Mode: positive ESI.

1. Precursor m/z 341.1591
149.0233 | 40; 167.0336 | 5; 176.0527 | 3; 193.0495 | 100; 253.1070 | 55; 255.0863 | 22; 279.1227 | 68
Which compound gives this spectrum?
C17H25O7+; most likely C17H24O7 as [M+H]+. No structure assigned. Likely class: Benzene and substituted derivatives. Observed at 10.9 min.
Peaks: m/z 149.0233 C8H5O3+ | m/z 167.0336 C8H7O4+ | m/z 193.0495 C10H9O4+ | m/z 253.1070 C13H17O5+ (C4H8O2 lost) | m/z 255.0863 C12H15O6+ (C5H10O lost) | m/z 279.1227 C15H19O5+ (C2H6O2 lost)

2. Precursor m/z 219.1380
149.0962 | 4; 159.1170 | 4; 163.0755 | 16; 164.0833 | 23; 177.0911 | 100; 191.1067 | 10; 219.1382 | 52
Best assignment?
Ion formula C14H19O2+; adduct and structure open. Observed at 10.7 min.
Candidates for C14H18O2 [M+H]+, with the chance of each: 2,2,7,7-tetramethyl-3,6-dihydrofuro[3,2-g][1]benzofuran, CC1(C)Cc2ccc3c(c2O1)OC(C)(C)C3 0.12 | 3,8-dimethyl-2,3,4,7,8,9-hexahydropyrano[2,3-g]chromene, CC1COc2cc3c(cc2C1)OCC(C)C3 0.05 | 2,2-dimethyl-7-(2-methylprop-2-enoxy)-3H-1-benzofuran, C=C(C)COc1cccc2c1OC(C)(C)C2 0.04 | something else 0.79
Peaks: m/z 159.1170 C12H15+ (C2H4O2 lost) | m/z 163.0755 C10H11O2+ (C4H8 lost) | m/z 164.0833 C10H12O2+• | m/z 177.0911 C11H13O2+ (C3H6 lost) | m/z 191.1067 C12H15O2+ (C2H4 lost) | m/z 219.1382 C14H19O2+ (precursor)

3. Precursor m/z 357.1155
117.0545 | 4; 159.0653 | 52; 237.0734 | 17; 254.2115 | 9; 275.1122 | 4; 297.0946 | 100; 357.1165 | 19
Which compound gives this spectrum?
C14H22NaO9+; most likely C14H22O9 as [M+Na]+. No structure assigned. Observed at 9.8 min.
Candidates for C14H22O9 [M+Na]+, with the chance of each: [2-acetyloxy-3-(2,3-diacetyloxypropoxy)propyl] acetate, CC(=O)OCC(COCC(COC(C)=O)OC(C)=O)OC(C)=O 0.43 | CC(=O)OCC(COC(C)=O)OCC(COC(C)=O)OC(C)=O 0.13 | CC(=O)OCC(COC(C)=O)OC(COC(C)=O)COC(C)=O 0.09 | something else 0.35
Peaks: m/z 159.0653 C7H11O4+ | m/z 237.0734 C10H14NaO5+ | m/z 275.1122 C12H19O7+ (C2H3NaO2 lost) | m/z 297.0946 C12H18NaO7+ (C2H4O2 lost) | m/z 357.1165 C14H22NaO9+ (precursor)

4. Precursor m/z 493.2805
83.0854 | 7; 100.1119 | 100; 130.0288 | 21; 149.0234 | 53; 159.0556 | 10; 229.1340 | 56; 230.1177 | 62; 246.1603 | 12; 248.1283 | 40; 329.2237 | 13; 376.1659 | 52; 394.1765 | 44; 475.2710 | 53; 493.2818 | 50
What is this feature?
Ion formula C28H37N4O4+; adduct and structure open. Observed at 11.1 min.
Peaks: m/z 83.0854 C6H11+ | m/z 100.1119 C6H14N+ | m/z 149.0234 C8H5O3+ | m/z 159.0556 C9H7N2O+ | m/z 229.1340 C14H17N2O+ | m/z 230.1177 C14H16NO2+ | m/z 246.1603 C14H20N3O+ | m/z 248.1283 C14H18NO3+ | m/z 376.1659 C22H22N3O3+ | m/z 394.1765 C22H24N3O4+ (C6H13N lost) | m/z 475.2710 C28H35N4O3+ (H2O lost) | m/z 493.2818 C28H37N4O4+ (precursor)

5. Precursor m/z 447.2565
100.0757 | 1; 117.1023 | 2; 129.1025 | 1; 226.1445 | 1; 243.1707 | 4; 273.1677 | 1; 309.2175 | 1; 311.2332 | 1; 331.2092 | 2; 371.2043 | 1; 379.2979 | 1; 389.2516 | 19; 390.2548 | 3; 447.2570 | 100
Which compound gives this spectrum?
C20H40NaO9+; most likely C20H40O9 as [M+Na]+. No structure assigned. Observed at 10.7 min.
Candidates for C20H40O9 [M+Na]+, with the chance of each: CC(O)COC(C)COC(C)COC(C)COC(C)COC(C)COCC(=O)O (in silico) 0.05 | CC(CO)OCC(C)OCC(C)OCC(C)OCC(C)OCC(C)OCC(=O)O (in silico) 0.05 | O=C(O)COCCCOCCCOCCCOCCCOCCCOCCCO (in silico) 0.03 | something else 0.87
Peaks: m/z 273.1677 C12H26NaO5+ | m/z 331.2092 C15H32NaO6+ | m/z 371.2043 C17H32NaO7+ (C3H8O2 lost) | m/z 447.2570 C20H40NaO9+ (precursor)

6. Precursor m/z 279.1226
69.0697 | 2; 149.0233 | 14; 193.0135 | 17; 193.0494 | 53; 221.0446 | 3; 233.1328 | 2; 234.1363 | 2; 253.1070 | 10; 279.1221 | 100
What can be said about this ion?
Ion formula C15H19O5+; adduct and structure open. Observed at 10.9 min.
Candidates for C15H20O6 [M+H-H2O]+, with the chance of each: CC(C)(CO)COC(=O)c1ccc(C(=O)OCCO)cc1 0.16 | something else 0.84
Peaks: m/z 149.0233 C8H5O3+ | m/z 193.0135 C9H5O5+ (C6H14 lost) | m/z 193.0494 C10H9O4+ (C5H10O lost) | m/z 221.0446 C11H9O5+ (C4H10 lost) | m/z 253.1070 C13H17O5+ (C2H2 lost) | m/z 279.1221 C15H19O5+ (precursor)

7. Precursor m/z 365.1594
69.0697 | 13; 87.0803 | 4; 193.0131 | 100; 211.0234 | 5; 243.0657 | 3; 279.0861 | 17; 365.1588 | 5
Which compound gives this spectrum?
Best ion formula, uncertain: C19H25O7+. Observed at 11.0 min.
Peaks: m/z 69.0697 C5H9+ | m/z 193.0131 C9H5O5+ | m/z 211.0234 C9H7O6+ | m/z 279.0861 C14H15O6+ (C5H10O lost) | m/z 365.1588 C19H25O7+ (precursor)

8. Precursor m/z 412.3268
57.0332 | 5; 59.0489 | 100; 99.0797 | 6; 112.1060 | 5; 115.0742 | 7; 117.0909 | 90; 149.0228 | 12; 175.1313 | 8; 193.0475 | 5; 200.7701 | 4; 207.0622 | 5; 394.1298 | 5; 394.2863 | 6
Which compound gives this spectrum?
C20H46NO7+; most likely C20H42O7 as [M+NH4]+. No structure assigned. Likely class: Organooxygen compounds. Observed at 9.8 min.
Candidates for C20H42O7 [M+NH4]+, with the chance of each: CCOC(C)COC(C)COC(C)COC(C)COC(C)COC(C)CO 0.24 | CCOCC(C)OCC(C)OCC(C)OCC(C)OCC(C)OCC(C)O 0.20 | something else 0.56
Peaks: m/z 57.0332 C3H5O+ | m/z 59.0489 C3H7O+ | m/z 99.0797 C6H11O+ | m/z 115.0742 C6H11O2+ | m/z 117.0909 C6H13O2+

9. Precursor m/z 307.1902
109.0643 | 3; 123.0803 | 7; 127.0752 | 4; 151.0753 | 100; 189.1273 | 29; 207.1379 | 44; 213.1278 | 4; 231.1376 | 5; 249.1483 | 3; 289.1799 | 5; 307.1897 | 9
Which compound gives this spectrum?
Ion formula C18H27O4+; adduct and structure open. Observed at 11.0 min.
Peaks: m/z 123.0803 C8H11O+ | m/z 151.0753 C9H11O2+ | m/z 189.1273 C13H17O+ | m/z 207.1379 C13H19O2+ | m/z 231.1376 C15H19O2+ (C3H8O2 lost) | m/z 289.1799 C18H25O3+ (H2O lost) | m/z 307.1897 C18H27O4+ (precursor)

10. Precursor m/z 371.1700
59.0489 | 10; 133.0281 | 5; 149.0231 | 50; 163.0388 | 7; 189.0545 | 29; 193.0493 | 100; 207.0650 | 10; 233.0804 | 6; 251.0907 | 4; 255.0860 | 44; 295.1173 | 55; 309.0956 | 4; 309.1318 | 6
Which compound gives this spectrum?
C18H27O8+; most likely C18H26O8 as [M+H]+. No structure assigned. Likely class: Benzene and substituted derivatives. Observed at 10.1 min.
Peaks: m/z 59.0489 C3H7O+ | m/z 133.0281 C8H5O2+ | m/z 149.0231 C8H5O3+ | m/z 163.0388 C9H7O3+ | m/z 189.0545 C11H9O3+ | m/z 193.0493 C10H9O4+ | m/z 207.0650 C11H11O4+ | m/z 251.0907 C13H15O5+ | m/z 255.0860 C12H15O6+ | m/z 295.1173 C15H19O6+ (C3H8O2 lost) | m/z 309.0956 C15H17O7+ (C3H10O lost) | m/z 309.1318 C16H21O6+ (C2H6O2 lost)

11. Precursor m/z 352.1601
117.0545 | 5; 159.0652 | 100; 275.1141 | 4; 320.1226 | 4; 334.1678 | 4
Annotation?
C14H26NO9+; most likely C14H22O9 as [M+NH4]+. No structure assigned. Observed at 9.8 min.
Candidates for C14H22O9 [M+NH4]+, with the chance of each: [2-acetyloxy-3-(2,3-diacetyloxypropoxy)propyl] acetate, CC(=O)OCC(COCC(COC(C)=O)OC(C)=O)OC(C)=O 0.45 | CC(=O)OCC(COC(C)=O)OC(COC(C)=O)COC(C)=O 0.13 | CC(=O)OCC(COC(C)=O)OCC(COC(C)=O)OC(C)=O 0.09 | something else 0.33
Peaks: m/z 117.0545 C5H9O3+ | m/z 159.0652 C7H11O4+

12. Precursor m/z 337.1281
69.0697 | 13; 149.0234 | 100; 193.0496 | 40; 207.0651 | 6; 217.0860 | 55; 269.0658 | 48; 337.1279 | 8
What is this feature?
Ion formula C17H21O7+; adduct and structure open. Observed at 11.1 min.
Peaks: m/z 69.0697 C5H9+ | m/z 149.0234 C8H5O3+ | m/z 193.0496 C10H9O4+ | m/z 207.0651 C11H11O4+ | m/z 217.0860 C13H13O3+ | m/z 269.0658 C12H13O7+ (C5H8 lost) | m/z 337.1279 C17H21O7+ (precursor)

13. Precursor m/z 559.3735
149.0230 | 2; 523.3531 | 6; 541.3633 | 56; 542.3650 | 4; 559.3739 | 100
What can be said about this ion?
Best ion formula, uncertain: C32H51N2O6+. Observed at 11.4 min.
Candidates for C32H50N2O6 [M+H]+, with the chance of each: CC1CC(C)CC(C)C(O)C(C#N)=CC=CCC(C2CCCC2C(=O)N2CCOCC2)OC(=O)CC(O)C(C)C1 0.12 | CC1(C)CC(C(CC(=O)O)NC(=O)CON=C2C=C3CCC4C(CCC5(C)C4CCC5(C)O)C3(C)CC2)CCO1 0.04 | something else 0.84
Peaks: m/z 523.3531 C32H47N2O4+ (2 H2O lost) | m/z 541.3633 C32H49N2O5+ (H2O lost) | m/z 559.3739 C32H51N2O6+ (precursor)

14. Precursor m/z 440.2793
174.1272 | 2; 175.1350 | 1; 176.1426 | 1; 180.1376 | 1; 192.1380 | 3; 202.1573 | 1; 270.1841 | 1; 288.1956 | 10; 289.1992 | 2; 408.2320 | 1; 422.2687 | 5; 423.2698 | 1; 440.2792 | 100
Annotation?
Ion formula C27H38NO4+; adduct and structure open. Observed at 9.6 min.
Candidates for C27H37NO4 [M+H]+, with the chance of each: CC12CCCC3(CO3)C1CC1C(C2)OC(=O)C1CN1CCC(O)(Cc2ccccc2)CC1 0.07 | CC1CC2CN3C(CCC4(C)C5(C)CC(=O)OC34CC3(C)C4C=CC(=O)C4CCC35)(C1)O2 (in silico) 0.03 | something else 0.90
Peaks: m/z 174.1272 C12H16N+ | m/z 176.1426 C12H18N+ | m/z 180.1376 C11H18NO+ | m/z 192.1380 C12H18NO+ | m/z 270.1841 C18H24NO+ | m/z 288.1956 C18H26NO2+ | m/z 422.2687 C27H36NO3+ (H2O lost) | m/z 440.2792 C27H38NO4+ (precursor)

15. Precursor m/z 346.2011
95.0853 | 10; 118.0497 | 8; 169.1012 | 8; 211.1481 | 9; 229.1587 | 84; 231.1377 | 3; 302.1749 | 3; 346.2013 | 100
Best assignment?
Ion formula C20H28NO4+; adduct and structure open. Observed at 10.2 min.
Peaks: m/z 95.0853 C7H11+ | m/z 118.0497 C4H8NO3+ | m/z 169.1012 C13H13+ | m/z 211.1481 C16H19+ | m/z 229.1587 C16H21O+ | m/z 346.2013 C20H28NO4+ (precursor)

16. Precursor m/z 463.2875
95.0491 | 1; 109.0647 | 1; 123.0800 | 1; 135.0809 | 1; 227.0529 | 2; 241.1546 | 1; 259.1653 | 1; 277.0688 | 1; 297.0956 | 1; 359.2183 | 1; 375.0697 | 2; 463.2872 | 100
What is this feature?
C21H44NaO9+; most likely C21H44O9 as [M+Na]+. No structure assigned. Another ion of the same compound would help confirm this. Observed at 9.7 min.
Peaks: m/z 95.0491 C6H7O+ | m/z 109.0647 C7H9O+ | m/z 123.0800 C8H11O+ | m/z 135.0809 C9H11O+ | m/z 463.2872 C21H44NaO9+ (precursor)

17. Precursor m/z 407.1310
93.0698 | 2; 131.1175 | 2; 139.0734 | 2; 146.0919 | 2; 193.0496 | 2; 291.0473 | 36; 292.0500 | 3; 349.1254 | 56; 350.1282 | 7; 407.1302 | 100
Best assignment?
C18H24NaO9+; most likely C18H24O9 as [M+Na]+. No structure assigned. Likely class: Benzene and substituted derivatives. Observed at 10.5 min.
Peaks: m/z 93.0698 C7H9+ | m/z 291.0473 C12H12NaO7+ | m/z 349.1254 C16H22NaO7+ (C2H2O2 lost) | m/z 407.1302 C18H24NaO9+ (precursor)

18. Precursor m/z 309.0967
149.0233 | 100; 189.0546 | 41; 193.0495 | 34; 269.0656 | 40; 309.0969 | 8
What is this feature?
Ion formula C15H17O7+; adduct and structure open. Observed at 10.4 min.
Peaks: m/z 149.0233 C8H5O3+ | m/z 189.0546 C11H9O3+ | m/z 193.0495 C10H9O4+ | m/z 269.0656 C12H13O7+ (C3H4 lost) | m/z 309.0969 C15H17O7+ (precursor)

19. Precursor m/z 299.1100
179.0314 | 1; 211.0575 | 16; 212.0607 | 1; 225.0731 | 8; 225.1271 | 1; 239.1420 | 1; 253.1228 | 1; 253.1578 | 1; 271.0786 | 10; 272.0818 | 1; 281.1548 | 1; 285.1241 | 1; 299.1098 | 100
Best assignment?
Best structure, with high confidence: Triethyl citrate, CCOC(=O)CC(O)(CC(=O)OCC)C(=O)OCC (C12H20O7, [M+Na]+). Observed at 10.1 min.
Candidates for C12H20O7 [M+Na]+, with the chance of each: Triethyl citrate, CCOC(=O)CC(O)(CC(=O)OCC)C(=O)OCC 0.92 | something else 0.08
Peaks: m/z 179.0314 C7H8NaO4+ | m/z 211.0575 C8H12NaO5+ (C4H8O2 lost) | m/z 225.0731 C9H14NaO5+ (C3H6O2 lost) | m/z 271.0786 C10H16NaO7+ (C2H4 lost) | m/z 299.1098 C12H20NaO7+ (precursor)

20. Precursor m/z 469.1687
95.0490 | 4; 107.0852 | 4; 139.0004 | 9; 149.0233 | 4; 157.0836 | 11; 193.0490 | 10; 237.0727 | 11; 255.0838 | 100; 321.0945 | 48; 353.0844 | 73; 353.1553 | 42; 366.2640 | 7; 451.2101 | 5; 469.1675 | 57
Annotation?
C20H30NaO11+; most likely C20H30O11 as [M+Na]+. No structure assigned. Likely class: Carboxylic acids and derivatives. Observed at 11.1 min.
Peaks: m/z 95.0490 C6H7O+ | m/z 107.0852 C8H11+ | m/z 139.0004 C4H4NaO4+ | m/z 157.0836 C6H14NaO3+ | m/z 193.0490 C10H9O4+ | m/z 237.0727 C10H14NaO5+ | m/z 255.0838 C10H16NaO6+ | m/z 321.0945 C14H18NaO7+ | m/z 353.0844 C14H18NaO9+ | m/z 353.1553 C16H26NaO7+ | m/z 469.1675 C20H30NaO11+ (precursor)

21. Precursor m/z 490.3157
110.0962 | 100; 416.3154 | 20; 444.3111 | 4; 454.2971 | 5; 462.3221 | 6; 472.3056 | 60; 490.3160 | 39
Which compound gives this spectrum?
Ion formula C28H44NO6+; adduct and structure open. Observed at 9.6 min.
Peaks: m/z 110.0962 C7H12N+ | m/z 416.3154 C26H42NO3+ (C2H2O3 lost) | m/z 444.3111 C27H42NO4+ (CH2O2 lost) | m/z 462.3221 C27H44NO5+ (CO lost) | m/z 472.3056 C28H42NO5+ (H2O lost) | m/z 490.3160 C28H44NO6+ (precursor)

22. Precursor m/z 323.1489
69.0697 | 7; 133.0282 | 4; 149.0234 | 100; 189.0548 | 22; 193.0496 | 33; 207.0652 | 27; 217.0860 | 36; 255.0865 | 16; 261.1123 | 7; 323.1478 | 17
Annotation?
C17H23O6+; most likely C17H22O6 as [M+H]+. No structure assigned. Likely class: Benzene and substituted derivatives. Observed at 10.8 min.
Peaks: m/z 69.0697 C5H9+ | m/z 133.0282 C8H5O2+ | m/z 149.0234 C8H5O3+ | m/z 189.0548 C11H9O3+ | m/z 193.0496 C10H9O4+ | m/z 207.0652 C11H11O4+ | m/z 217.0860 C13H13O3+ | m/z 255.0865 C12H15O6+ (C5H8 lost) | m/z 261.1123 C15H17O4+ (C2H6O2 lost) | m/z 323.1478 C17H23O6+ (precursor)

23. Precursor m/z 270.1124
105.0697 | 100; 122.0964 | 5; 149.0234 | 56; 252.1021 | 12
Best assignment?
C16H16NO3+; most likely C16H15NO3 as [M+H]+. No structure assigned. Observed at 10.0 min.
Candidates for C16H15NO3 [M+H]+, with the chance of each: N-Phenethyl-phthalamic acid, O=C(O)c1ccccc1C(=O)NCCc1ccccc1 0.48 | something else 0.52
Peaks: m/z 105.0697 C8H9+ | m/z 122.0964 C8H12N+ | m/z 149.0234 C8H5O3+ | m/z 252.1021 C16H14NO2+ (H2O lost)

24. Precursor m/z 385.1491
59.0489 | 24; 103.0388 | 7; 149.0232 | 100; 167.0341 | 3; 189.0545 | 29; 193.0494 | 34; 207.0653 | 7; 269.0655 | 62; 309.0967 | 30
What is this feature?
C18H25O9+; most likely C18H24O9 as [M+H]+. No structure assigned. Likely class: Benzene and substituted derivatives. Observed at 10.5 min.
Peaks: m/z 59.0489 C3H7O+ | m/z 103.0388 C4H7O3+ | m/z 149.0232 C8H5O3+ | m/z 189.0545 C11H9O3+ | m/z 193.0494 C10H9O4+ | m/z 207.0653 C11H11O4+ | m/z 269.0655 C12H13O7+ | m/z 309.0967 C15H17O7+ (C3H8O2 lost)

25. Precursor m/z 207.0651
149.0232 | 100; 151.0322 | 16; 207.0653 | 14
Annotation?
Ion formula C11H11O4+; adduct and structure open. Observed at 9.6 min.
Peaks: m/z 149.0232 C8H5O3+ (C3H6O lost) | m/z 207.0653 C11H11O4+ (precursor)

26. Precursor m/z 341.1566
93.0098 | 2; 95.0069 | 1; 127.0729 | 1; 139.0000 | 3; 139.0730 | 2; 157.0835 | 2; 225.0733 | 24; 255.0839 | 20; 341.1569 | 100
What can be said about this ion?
C15H26NaO7+; most likely C15H26O7 as [M+Na]+. No structure assigned. Observed at 9.2 min.
Candidates for C15H26O7 [M+Na]+, with the chance of each: CCC(CO)(CO)COC(=O)C=CC(=O)OCC(C)(C)CO (in silico) 0.11 | something else 0.89
Peaks: m/z 127.0729 C5H12NaO2+ | m/z 139.0000 C4H4NaO4+ | m/z 139.0730 C6H12NaO2+ | m/z 157.0835 C6H14NaO3+ | m/z 225.0733 C9H14NaO5+ | m/z 255.0839 C10H16NaO6+ (C5H10O lost) | m/z 341.1569 C15H26NaO7+ (precursor)

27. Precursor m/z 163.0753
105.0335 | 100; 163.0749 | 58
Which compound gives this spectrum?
Ion formula C10H11O2+; adduct and structure open. Observed at 11.4 min.
Peaks: m/z 105.0335 C7H5O+ (C3H6O lost) | m/z 163.0749 C10H11O2+ (precursor)

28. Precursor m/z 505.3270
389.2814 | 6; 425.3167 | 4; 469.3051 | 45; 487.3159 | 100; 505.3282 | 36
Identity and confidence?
C28H45N2O6+; most likely C28H44N2O6 as [M+H]+. No structure assigned. Observed at 10.5 min.
Peaks: m/z 425.3167 C27H41N2O2+ (CH4O4 lost) | m/z 469.3051 C28H41N2O4+ (2 H2O lost) | m/z 487.3159 C28H43N2O5+ (H2O lost) | m/z 505.3282 C28H45N2O6+ (precursor)

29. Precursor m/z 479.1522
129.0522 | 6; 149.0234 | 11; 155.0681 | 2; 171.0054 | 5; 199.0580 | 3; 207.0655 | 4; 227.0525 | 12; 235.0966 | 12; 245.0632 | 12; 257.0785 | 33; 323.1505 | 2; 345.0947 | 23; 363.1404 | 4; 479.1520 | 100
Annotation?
C21H28NaO11+; most likely C21H28O11 as [M+Na]+. No structure assigned. Observed at 10.9 min.
Peaks: m/z 129.0522 C4H10NaO3+ | m/z 149.0234 C8H5O3+ | m/z 155.0681 C6H12NaO3+ | m/z 199.0580 C7H12NaO5+ | m/z 207.0655 C11H11O4+ | m/z 227.0525 C8H12NaO6+ | m/z 235.0966 C13H15O4+ | m/z 245.0632 C8H14NaO7+ | m/z 257.0785 C13H14NaO4+ | m/z 345.0947 C16H18NaO7+ | m/z 363.1404 C17H24NaO7+ | m/z 479.1520 C21H28NaO11+ (precursor)

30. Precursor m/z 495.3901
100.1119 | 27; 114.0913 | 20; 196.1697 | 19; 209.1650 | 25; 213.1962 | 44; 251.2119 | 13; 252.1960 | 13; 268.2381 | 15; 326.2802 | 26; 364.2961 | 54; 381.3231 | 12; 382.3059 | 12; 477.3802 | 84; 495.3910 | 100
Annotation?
C27H51N4O4+; most likely C27H50N4O4 as [M+H]+. No structure assigned. Likely class: Lactams. Observed at 9.3 min.
Peaks: m/z 100.1119 C6H14N+ | m/z 114.0913 C6H12NO+ | m/z 196.1697 C12H22NO+ | m/z 209.1650 C12H21N2O+ | m/z 213.1962 C12H25N2O+ | m/z 251.2119 C15H27N2O+ | m/z 252.1960 C15H26NO2+ | m/z 268.2381 C15H30N3O+ | m/z 326.2802 C18H36N3O2+ | m/z 364.2961 C21H38N3O2+ | m/z 382.3059 C21H40N3O3+ | m/z 477.3802 C27H49N4O3+ (H2O lost) | m/z 495.3910 C27H51N4O4+ (precursor)

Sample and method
Source given for the study: environmental samples
Acquired on: Q Exactive
Preparation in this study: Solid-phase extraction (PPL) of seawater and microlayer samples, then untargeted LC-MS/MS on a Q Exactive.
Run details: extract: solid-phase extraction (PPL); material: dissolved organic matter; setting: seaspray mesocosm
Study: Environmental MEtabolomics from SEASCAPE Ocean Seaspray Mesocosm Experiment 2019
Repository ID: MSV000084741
